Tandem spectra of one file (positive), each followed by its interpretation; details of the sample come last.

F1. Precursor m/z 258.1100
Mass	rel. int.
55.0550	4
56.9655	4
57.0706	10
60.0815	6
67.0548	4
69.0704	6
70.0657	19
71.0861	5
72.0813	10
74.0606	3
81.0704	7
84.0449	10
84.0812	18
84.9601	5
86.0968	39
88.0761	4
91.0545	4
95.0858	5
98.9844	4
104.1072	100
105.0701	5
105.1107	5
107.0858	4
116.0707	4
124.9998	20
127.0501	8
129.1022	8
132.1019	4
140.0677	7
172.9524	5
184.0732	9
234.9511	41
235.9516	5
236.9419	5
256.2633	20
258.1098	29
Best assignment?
Ion formula C8H21NO6P+; adduct and structure open. (p = 0.94). Retention time: 1.0 min.
Peaks:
  m/z 57.0706 C4H9+
  m/z 60.0815 C3H10N+
  m/z 67.0548 C5H7+
  m/z 69.0704 C5H9+
  m/z 70.0657 C4H8N+
  m/z 71.0861 C5H11+
  m/z 72.0813 C4H10N+
  m/z 81.0704 C6H9+
  m/z 84.0449 C4H6NO+
  m/z 84.0812 C5H10N+
  m/z 86.0968 C5H12N+
  m/z 88.0761 C4H10NO+
  m/z 95.0858 C7H11+
  m/z 98.9844 H4O4P+
  m/z 104.1072 C5H14NO+
  m/z 105.0701 C8H9+
  m/z 107.0858 C8H11+
  m/z 124.9998 C2H6O4P+
  m/z 132.1019 C6H14NO2+
  m/z 184.0732 C5H15NO4P+
  m/z 258.1098 C8H21NO6P+ precursor

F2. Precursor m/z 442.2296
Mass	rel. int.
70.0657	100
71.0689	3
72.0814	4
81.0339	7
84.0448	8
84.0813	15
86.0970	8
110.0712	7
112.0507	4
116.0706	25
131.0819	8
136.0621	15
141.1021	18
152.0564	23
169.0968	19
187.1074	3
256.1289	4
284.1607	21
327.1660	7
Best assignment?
C19H32N5O7+; most likely C19H31N5O7 as [M+H]+. No structure assigned. Class: Polypeptides. (p = 0.96). Retention time: 1.3 min.
Structure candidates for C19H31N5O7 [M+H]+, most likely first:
  CC(NC(=O)C1CCCN1C(=O)C(C)NC(=O)C(N)CO)C(=O)N1CCCC1C(=O)O (in silico), p=18%
  none of these, p=82%
Peaks:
  m/z 70.0657 C4H8N+
  m/z 81.0339 C5H5O+
  m/z 84.0448 C4H6NO+
  m/z 84.0813 C5H10N+
  m/z 86.0970 C5H12N+
  m/z 110.0712 C5H8N3+
  m/z 116.0706 C5H10NO2+
  m/z 131.0819 C5H11N2O2+
  m/z 136.0621 C5H6N5+
  m/z 141.1021 C7H13N2O+
  m/z 169.0968 C8H13N2O2+
  m/z 256.1289 C11H18N3O4+
  m/z 284.1607 C13H22N3O4+
  m/z 327.1660 C14H23N4O5+

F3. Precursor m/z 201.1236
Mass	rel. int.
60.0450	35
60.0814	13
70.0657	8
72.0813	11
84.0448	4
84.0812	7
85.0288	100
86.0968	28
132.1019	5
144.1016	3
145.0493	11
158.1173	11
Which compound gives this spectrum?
Ion formula C9H17N2O3+; adduct and structure open. Possibly formed in the source. (p = 0.96). Retention time: 0.5 min.
Peaks:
  m/z 60.0450 C2H6NO+
  m/z 60.0814 C3H10N+
  m/z 70.0657 C4H8N+
  m/z 72.0813 C4H10N+
  m/z 84.0448 C4H6NO+
  m/z 84.0812 C5H10N+
  m/z 85.0288 C4H5O2+
  m/z 86.0968 C5H12N+
  m/z 132.1019 C6H14NO2+
  m/z 158.1173 C8H16NO2+

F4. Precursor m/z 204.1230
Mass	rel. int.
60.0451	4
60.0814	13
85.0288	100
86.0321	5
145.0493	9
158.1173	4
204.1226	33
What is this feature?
Acetylcarnitine, C9H18NO4, [M]+, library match (level 2). SMILES CC(=O)OC(CC(=O)O)C[N+](C)(C)C. Retention time: 0.4 min.
Peaks:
  m/z 60.0814 C3H10N+ protonated trimethylamine
  m/z 85.0288 C4H5O2+ acylcarnitine marker
  m/z 145.0493 C6H9O4+
  m/z 204.1226 C9H18NO4+ precursor

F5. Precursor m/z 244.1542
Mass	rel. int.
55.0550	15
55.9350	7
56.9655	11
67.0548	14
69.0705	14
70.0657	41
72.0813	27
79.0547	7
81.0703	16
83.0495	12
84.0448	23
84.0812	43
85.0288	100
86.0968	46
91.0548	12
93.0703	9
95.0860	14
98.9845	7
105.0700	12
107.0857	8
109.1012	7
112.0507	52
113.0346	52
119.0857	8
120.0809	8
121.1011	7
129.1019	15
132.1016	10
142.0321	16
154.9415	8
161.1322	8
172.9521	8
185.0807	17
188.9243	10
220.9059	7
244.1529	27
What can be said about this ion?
Ion formula C12H22NO4+; adduct and structure open. (p = 0.95). Retention time: 1.1 min.
Peaks:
  m/z 55.0550 C4H7+
  m/z 67.0548 C5H7+
  m/z 69.0705 C5H9+
  m/z 70.0657 C4H8N+
  m/z 72.0813 C4H10N+
  m/z 79.0547 C6H7+
  m/z 81.0703 C6H9+
  m/z 83.0495 C5H7O+
  m/z 84.0448 C4H6NO+
  m/z 84.0812 C5H10N+
  m/z 85.0288 C4H5O2+
  m/z 86.0968 C5H12N+
  m/z 91.0548 C7H7+
  m/z 93.0703 C7H9+
  m/z 95.0860 C7H11+
  m/z 105.0700 C8H9+
  m/z 107.0857 C8H11+
  m/z 109.1012 C8H13+
  m/z 119.0857 C9H11+
  m/z 120.0809 C8H10N+
  m/z 121.1011 C9H13+
  m/z 132.1016 C6H14NO2+
  m/z 185.0807 C9H13O4+
  m/z 244.1529 C12H22NO4+ precursor

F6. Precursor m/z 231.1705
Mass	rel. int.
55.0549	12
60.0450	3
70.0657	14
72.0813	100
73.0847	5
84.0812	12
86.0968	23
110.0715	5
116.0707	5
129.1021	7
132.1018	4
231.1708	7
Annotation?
C11H23N2O3+; most likely C11H22N2O3 as [M+H]+. No structure assigned. Class: Carboxylic acids and derivatives. (p = 0.90). Retention time: 2.0 min.
Peaks:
  m/z 55.0549 C4H7+
  m/z 70.0657 C4H8N+
  m/z 72.0813 C4H10N+
  m/z 84.0812 C5H10N+
  m/z 86.0968 C5H12N+
  m/z 116.0707 C5H10NO2+
  m/z 129.1021 C6H13N2O+
  m/z 231.1708 C11H23N2O3+ precursor

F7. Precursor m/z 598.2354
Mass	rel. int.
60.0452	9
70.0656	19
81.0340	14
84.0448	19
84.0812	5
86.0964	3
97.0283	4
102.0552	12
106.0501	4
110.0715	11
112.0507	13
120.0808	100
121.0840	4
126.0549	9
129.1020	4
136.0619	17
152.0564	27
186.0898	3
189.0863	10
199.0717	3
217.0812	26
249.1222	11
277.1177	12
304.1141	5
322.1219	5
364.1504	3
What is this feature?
C25H36N5O12+; most likely C25H35N5O12 as [M+H]+. No structure assigned. (p = 0.97). Retention time: 0.7 min.
Structure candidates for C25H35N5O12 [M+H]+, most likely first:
  NC(Cc1ccccc1)C(=O)NC(CCC(=O)O)C(=O)NC(CO)C(=O)NC(CCC(=O)O)C(=O)NC(CO)C(=O)O (in silico), p=14%
  NC(Cc1ccccc1)C(=O)NC(CCC(=O)O)C(=O)NC(CCC(=O)O)C(=O)NC(CO)C(=O)NC(CO)C(=O)O (in silico), p=3%
  none of these, p=83%
Peaks:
  m/z 60.0452 C2H6NO+
  m/z 70.0656 C4H8N+
  m/z 81.0340 C5H5O+
  m/z 84.0448 C4H6NO+
  m/z 84.0812 C5H10N+
  m/z 102.0552 C4H8NO2+
  m/z 110.0715 C5H8N3+
  m/z 112.0507 C4H6N3O+
  m/z 120.0808 C8H10N+
  m/z 126.0549 C6H8NO2+
  m/z 129.1020 C6H13N2O+
  m/z 136.0619 C5H6N5+

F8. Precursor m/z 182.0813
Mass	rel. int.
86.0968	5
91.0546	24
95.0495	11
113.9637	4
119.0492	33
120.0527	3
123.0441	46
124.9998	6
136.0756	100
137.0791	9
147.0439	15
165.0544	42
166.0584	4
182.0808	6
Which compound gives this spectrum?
Level 2: Tyrosine | C9H11NO3 | [M+H]+ | NC(Cc1ccc(O)cc1)C(=O)O A positional isomer or stereoisomer could give the same spectrum. Retention time: 0.5 min.
Peaks:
  m/z 91.0546 C7H7+
  m/z 95.0495 C6H7O+
  m/z 119.0492 C8H7O+
  m/z 123.0441 C7H7O2+
  m/z 136.0756 C8H10NO+
  m/z 147.0439 C9H7O2+
  m/z 165.0544 C9H9O3+
  m/z 182.0808 C9H12NO3+ precursor

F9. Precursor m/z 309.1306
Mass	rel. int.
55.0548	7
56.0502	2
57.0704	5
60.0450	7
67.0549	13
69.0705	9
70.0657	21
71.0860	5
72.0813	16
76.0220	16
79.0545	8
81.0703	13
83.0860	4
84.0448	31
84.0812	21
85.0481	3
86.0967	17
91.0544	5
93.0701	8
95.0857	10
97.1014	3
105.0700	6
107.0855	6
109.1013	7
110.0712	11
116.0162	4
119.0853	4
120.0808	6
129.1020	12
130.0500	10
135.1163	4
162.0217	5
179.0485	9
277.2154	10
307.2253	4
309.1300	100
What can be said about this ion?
Ion formula C12H17N6O4+; adduct and structure open. This ion alone may not settle the call. (p = 0.92). Retention time: 1.9 min.
Peaks:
  m/z 55.0548 C4H7+
  m/z 56.0502 C3H6N+
  m/z 57.0704 C4H9+
  m/z 60.0450 C2H6NO+
  m/z 67.0549 C5H7+
  m/z 69.0705 C5H9+
  m/z 70.0657 C4H8N+
  m/z 71.0860 C5H11+
  m/z 72.0813 C4H10N+
  m/z 79.0545 C6H7+
  m/z 81.0703 C6H9+
  m/z 83.0860 C6H11+
  m/z 84.0448 C4H6NO+
  m/z 84.0812 C5H10N+
  m/z 86.0967 C5H12N+
  m/z 91.0544 C7H7+
  m/z 93.0701 C7H9+
  m/z 95.0857 C7H11+
  m/z 97.1014 C7H13+
  m/z 105.0700 C8H9+
  m/z 107.0855 C8H11+
  m/z 109.1013 C8H13+
  m/z 110.0712 C5H8N3+
  m/z 120.0808 C8H10N+
  m/z 129.1020 C6H13N2O+
  m/z 130.0500 C5H8NO3+
  m/z 309.1300 C12H17N6O4+ precursor

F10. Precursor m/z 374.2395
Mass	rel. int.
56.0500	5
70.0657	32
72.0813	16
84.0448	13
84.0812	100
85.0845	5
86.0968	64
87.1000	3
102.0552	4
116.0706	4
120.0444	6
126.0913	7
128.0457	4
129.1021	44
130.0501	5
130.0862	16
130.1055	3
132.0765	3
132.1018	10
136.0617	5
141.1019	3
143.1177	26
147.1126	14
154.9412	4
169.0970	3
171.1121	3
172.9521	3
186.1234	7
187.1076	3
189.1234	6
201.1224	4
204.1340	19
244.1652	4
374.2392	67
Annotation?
C16H32N5O5+; most likely C16H31N5O5 as [M+H]+. No structure assigned. Class: Polypeptides. (p = 0.97). Retention time: 0.5 min.
Structure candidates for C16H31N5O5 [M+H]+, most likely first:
  CC(C)CC(NC(=O)CN)C(=O)NCC(=O)NC(CCCCN)C(=O)O (in silico), p=19%
  none of these, p=81%
Peaks:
  m/z 56.0500 C3H6N+
  m/z 70.0657 C4H8N+
  m/z 72.0813 C4H10N+
  m/z 84.0448 C4H6NO+
  m/z 84.0812 C5H10N+
  m/z 86.0968 C5H12N+
  m/z 102.0552 C4H8NO2+
  m/z 120.0444 C7H6NO+
  m/z 126.0913 C7H12NO+
  m/z 128.0457 C4H6N3O2+
  m/z 129.1021 C6H13N2O+
  m/z 130.0501 C5H8NO3+
  m/z 130.0862 C6H12NO2+
  m/z 132.1018 C6H14NO2+
  m/z 143.1177 C7H15N2O+
  m/z 147.1126 C6H15N2O2+
  m/z 186.1234 C8H16N3O2+
  m/z 189.1234 C8H17N2O3+
  m/z 204.1340 C8H18N3O3+
  m/z 374.2392 C16H32N5O5+ precursor

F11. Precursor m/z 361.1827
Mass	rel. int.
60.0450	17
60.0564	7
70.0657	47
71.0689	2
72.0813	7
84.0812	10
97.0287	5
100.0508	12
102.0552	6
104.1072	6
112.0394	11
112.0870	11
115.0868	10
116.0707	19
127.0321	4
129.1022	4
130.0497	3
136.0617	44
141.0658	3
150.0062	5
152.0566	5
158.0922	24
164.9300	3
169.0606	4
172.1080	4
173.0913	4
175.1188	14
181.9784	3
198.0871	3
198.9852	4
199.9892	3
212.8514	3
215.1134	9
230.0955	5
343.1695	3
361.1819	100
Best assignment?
C13H25N6O6+; most likely C13H24N6O6 as [M+H]+. No structure assigned. (p = 0.95). Retention time: 0.3 min.
Peaks:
  m/z 60.0450 C2H6NO+
  m/z 70.0657 C4H8N+
  m/z 72.0813 C4H10N+
  m/z 84.0812 C5H10N+
  m/z 97.0287 C5H5O2+
  m/z 100.0508 C3H6N3O+
  m/z 102.0552 C4H8NO2+
  m/z 104.1072 C5H14NO+
  m/z 112.0394 C5H6NO2+
  m/z 112.0870 C5H10N3+
  m/z 115.0868 C5H11N2O+
  m/z 116.0707 C5H10NO2+
  m/z 129.1022 C6H13N2O+
  m/z 130.0497 C5H8NO3+
  m/z 141.0658 C6H9N2O2+
  m/z 158.0922 C6H12N3O2+
  m/z 169.0606 C7H9N2O3+
  m/z 172.1080 C7H14N3O2+
  m/z 175.1188 C6H15N4O2+
  m/z 198.0871 C8H12N3O3+
  m/z 215.1134 C8H15N4O3+
  m/z 361.1819 C13H25N6O6+ precursor

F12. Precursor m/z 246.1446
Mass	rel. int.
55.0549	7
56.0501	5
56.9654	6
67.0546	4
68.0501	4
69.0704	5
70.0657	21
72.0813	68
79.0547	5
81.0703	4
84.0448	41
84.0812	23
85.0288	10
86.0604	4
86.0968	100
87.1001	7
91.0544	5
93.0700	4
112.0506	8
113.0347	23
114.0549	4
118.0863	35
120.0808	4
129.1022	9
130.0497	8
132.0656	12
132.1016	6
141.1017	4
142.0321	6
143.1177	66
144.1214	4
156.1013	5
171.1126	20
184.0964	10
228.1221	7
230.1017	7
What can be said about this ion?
C10H20N3O4+; most likely C10H19N3O4 as [M+H]+. No structure assigned. (p = 0.95). Retention time: 0.6 min.
Structure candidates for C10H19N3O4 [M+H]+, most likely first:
  Gly-Leu-Gly, CC(C)CC(NC(=O)CN)C(=O)NCC(=O)O, p=10%
  Gly-Ile-Gly, CCC(C)C(NC(=O)CN)C(=O)NCC(=O)O, p=6%
  none of these, p=84%
Peaks:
  m/z 55.0549 C4H7+
  m/z 56.0501 C3H6N+
  m/z 67.0546 C5H7+
  m/z 68.0501 C4H6N+
  m/z 69.0704 C5H9+
  m/z 70.0657 C4H8N+
  m/z 72.0813 C4H10N+
  m/z 79.0547 C6H7+
  m/z 81.0703 C6H9+
  m/z 84.0448 C4H6NO+
  m/z 84.0812 C5H10N+
  m/z 85.0288 C4H5O2+
  m/z 86.0604 C4H8NO+
  m/z 86.0968 C5H12N+
  m/z 91.0544 C7H7+
  m/z 112.0506 C4H6N3O+
  m/z 113.0347 C4H5N2O2+
  m/z 114.0549 C5H8NO2+
  m/z 118.0863 C5H12NO2+
  m/z 120.0808 C8H10N+
  m/z 129.1022 C6H13N2O+
  m/z 130.0497 C5H8NO3+
  m/z 132.0656 C5H10NO3+
  m/z 132.1016 C6H14NO2+
  m/z 141.1017 C7H13N2O+
  m/z 143.1177 C7H15N2O+
  m/z 156.1013 C8H14NO2+
  m/z 171.1126 C8H15N2O2+
  m/z 184.0964 C9H14NO3+

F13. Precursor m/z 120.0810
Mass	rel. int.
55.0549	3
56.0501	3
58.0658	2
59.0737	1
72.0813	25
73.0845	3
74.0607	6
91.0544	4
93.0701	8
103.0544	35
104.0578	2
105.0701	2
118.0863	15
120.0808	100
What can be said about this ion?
Ion formula C8H10N+; adduct and structure open. (p = 0.96). Retention time: 0.7 min.
Peaks:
  m/z 55.0549 C4H7+
  m/z 56.0501 C3H6N+
  m/z 91.0544 C7H7+
  m/z 93.0701 C7H9+
  m/z 103.0544 C8H7+
  m/z 120.0808 C8H10N+ precursor

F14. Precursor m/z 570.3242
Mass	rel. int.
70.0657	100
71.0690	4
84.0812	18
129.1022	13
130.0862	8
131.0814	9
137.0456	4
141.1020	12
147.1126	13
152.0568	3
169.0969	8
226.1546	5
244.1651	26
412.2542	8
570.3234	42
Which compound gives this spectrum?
C25H44N7O8+; most likely C25H43N7O8 as [M+H]+. No structure assigned. (p = 0.99). Retention time: 0.5 min.
Structure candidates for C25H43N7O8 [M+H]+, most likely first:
  CC(NC(=O)C(N)CO)C(=O)N1CCCC1C(=O)NC(C)C(=O)N1CCCC1C(=O)NC(CCCCN)C(=O)O (in silico), p=17%
  none of these, p=83%
Peaks:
  m/z 70.0657 C4H8N+
  m/z 84.0812 C5H10N+
  m/z 129.1022 C6H13N2O+
  m/z 130.0862 C6H12NO2+
  m/z 131.0814 C5H11N2O2+
  m/z 141.1020 C7H13N2O+
  m/z 147.1126 C6H15N2O2+
  m/z 169.0969 C8H13N2O2+
  m/z 226.1546 C11H20N3O2+
  m/z 244.1651 C11H22N3O3+
  m/z 570.3234 C25H44N7O8+ precursor

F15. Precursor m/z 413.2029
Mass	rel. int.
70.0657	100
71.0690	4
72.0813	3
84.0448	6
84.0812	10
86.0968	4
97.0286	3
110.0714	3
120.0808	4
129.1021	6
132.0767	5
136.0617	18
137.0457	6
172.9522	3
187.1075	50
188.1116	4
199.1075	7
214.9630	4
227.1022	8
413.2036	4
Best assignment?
C18H29N4O7+; most likely C18H28N4O7 as [M+H]+. No structure assigned. Class: Polypeptides. (p = 0.96). Retention time: 0.5 min.
Structure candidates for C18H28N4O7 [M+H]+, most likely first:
  CC(NC(=O)C1CCCN1C(=O)C(CCC(=O)O)NC(=O)C1CCCN1)C(=O)O (in silico), p=20%
  none of these, p=80%
Peaks:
  m/z 70.0657 C4H8N+
  m/z 84.0448 C4H6NO+
  m/z 84.0812 C5H10N+
  m/z 86.0968 C5H12N+
  m/z 120.0808 C8H10N+
  m/z 129.1021 C6H13N2O+
  m/z 132.0767 C4H10N3O2+
  m/z 136.0617 C4H10NO4+
  m/z 187.1075 C8H15N2O3+
  m/z 199.1075 C9H15N2O3+
  m/z 227.1022 C10H15N2O4+
  m/z 413.2036 C18H29N4O7+ precursor

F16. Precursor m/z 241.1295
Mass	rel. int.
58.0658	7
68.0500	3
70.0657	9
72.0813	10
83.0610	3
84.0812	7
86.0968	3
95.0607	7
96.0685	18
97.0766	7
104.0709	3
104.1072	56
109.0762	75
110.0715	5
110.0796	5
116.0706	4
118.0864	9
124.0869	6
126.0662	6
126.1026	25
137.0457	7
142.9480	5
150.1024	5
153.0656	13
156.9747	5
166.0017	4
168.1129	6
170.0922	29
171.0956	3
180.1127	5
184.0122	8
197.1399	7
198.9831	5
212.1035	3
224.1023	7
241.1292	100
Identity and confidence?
Tentative: Anserine (C10H16N4O3, [M+H]+), Cn1cncc1CC(NC(=O)CCN)C(=O)O, or a close isomer. Retention time: 0.3 min.
Peaks:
  m/z 68.0500 C4H6N+
  m/z 83.0610 C4H7N2+
  m/z 95.0607 C5H7N2+
  m/z 97.0766 C5H9N2+
  m/z 109.0762 C6H9N2+
  m/z 110.0715 C5H8N3+
  m/z 124.0869 C6H10N3+
  m/z 126.1026 C6H12N3+
  m/z 150.1024 C8H12N3+
  m/z 153.0656 C7H9N2O2+
  m/z 168.1129 C8H14N3O+
  m/z 170.0922 C7H12N3O2+
  m/z 180.1127 C9H14N3O+
  m/z 197.1399 C9H17N4O+
  m/z 212.1035 C9H14N3O3+
  m/z 224.1023 C10H14N3O3+
  m/z 241.1292 C10H17N4O3+ precursor

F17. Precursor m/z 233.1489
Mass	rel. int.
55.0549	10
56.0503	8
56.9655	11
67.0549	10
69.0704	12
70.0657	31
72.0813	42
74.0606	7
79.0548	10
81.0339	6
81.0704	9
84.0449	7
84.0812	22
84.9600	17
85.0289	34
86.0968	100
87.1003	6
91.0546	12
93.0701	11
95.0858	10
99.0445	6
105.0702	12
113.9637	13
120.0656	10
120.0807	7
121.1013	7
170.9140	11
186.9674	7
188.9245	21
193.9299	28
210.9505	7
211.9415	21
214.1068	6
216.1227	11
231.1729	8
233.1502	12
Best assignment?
Ion formula C10H21N2O4+; adduct and structure open. (p = 1.00). Retention time: 1.4 min.
Peaks:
  m/z 55.0549 C4H7+
  m/z 56.0503 C3H6N+
  m/z 67.0549 C5H7+
  m/z 69.0704 C5H9+
  m/z 70.0657 C4H8N+
  m/z 72.0813 C4H10N+
  m/z 74.0606 C3H8NO+
  m/z 79.0548 C6H7+
  m/z 81.0339 C5H5O+
  m/z 81.0704 C6H9+
  m/z 84.0449 C4H6NO+
  m/z 84.0812 C5H10N+
  m/z 85.0289 C4H5O2+
  m/z 86.0968 C5H12N+
  m/z 91.0546 C7H7+
  m/z 93.0701 C7H9+
  m/z 95.0858 C7H11+
  m/z 99.0445 C5H7O2+
  m/z 105.0702 C8H9+
  m/z 120.0656 C4H10NO3+
  m/z 120.0807 C8H10N+
  m/z 121.1013 C9H13+
  m/z 216.1227 C10H18NO4+
  m/z 233.1502 C10H21N2O4+ precursor

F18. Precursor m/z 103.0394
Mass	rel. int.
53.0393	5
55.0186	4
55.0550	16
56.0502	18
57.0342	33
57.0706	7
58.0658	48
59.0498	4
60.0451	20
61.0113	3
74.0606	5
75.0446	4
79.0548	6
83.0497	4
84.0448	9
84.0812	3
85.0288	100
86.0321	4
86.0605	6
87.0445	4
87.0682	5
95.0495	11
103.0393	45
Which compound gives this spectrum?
Ion formula C4H7O3+; adduct and structure open. (p = 0.92). Retention time: 0.1 min.
Peaks:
  m/z 57.0342 C3H5O+
  m/z 59.0498 C3H7O+
  m/z 75.0446 C3H7O2+
  m/z 85.0288 C4H5O2+
  m/z 103.0393 C4H7O3+ precursor

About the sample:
Source: Mus musculus
Mass spectrometer: Q Exactive Plus
Preparation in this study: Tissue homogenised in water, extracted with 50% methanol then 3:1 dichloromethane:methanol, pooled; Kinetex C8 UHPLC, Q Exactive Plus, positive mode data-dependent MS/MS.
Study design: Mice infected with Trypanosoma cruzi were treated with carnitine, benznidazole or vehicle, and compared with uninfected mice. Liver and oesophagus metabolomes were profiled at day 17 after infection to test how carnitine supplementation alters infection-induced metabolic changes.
Material: oesophagus
Method: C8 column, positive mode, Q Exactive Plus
Health: acute Chagas disease
Treatment: infected, carnitine
Strain: C3H/HeJ
Time: 17 days after infection
Dataset: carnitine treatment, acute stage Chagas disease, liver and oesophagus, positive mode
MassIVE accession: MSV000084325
